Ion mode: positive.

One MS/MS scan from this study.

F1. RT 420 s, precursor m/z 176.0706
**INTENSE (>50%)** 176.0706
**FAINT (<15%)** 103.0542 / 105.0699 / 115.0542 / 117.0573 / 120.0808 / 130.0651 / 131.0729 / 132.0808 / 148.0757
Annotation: Fragment formulas: 132.0808 C9H10N+, 120.0808 C8H10N+. Likely formula C10H9NO2 ([M+H]+, ion C10H10NO2+). Confidence 1.00.
Candidates for C10H9NO2 [M+H]+, with the chance of each: 0.32 7-Amino-4-methylcoumarin, Cc1cc(=O)oc2cc(N)ccc12 | 0.68 something else
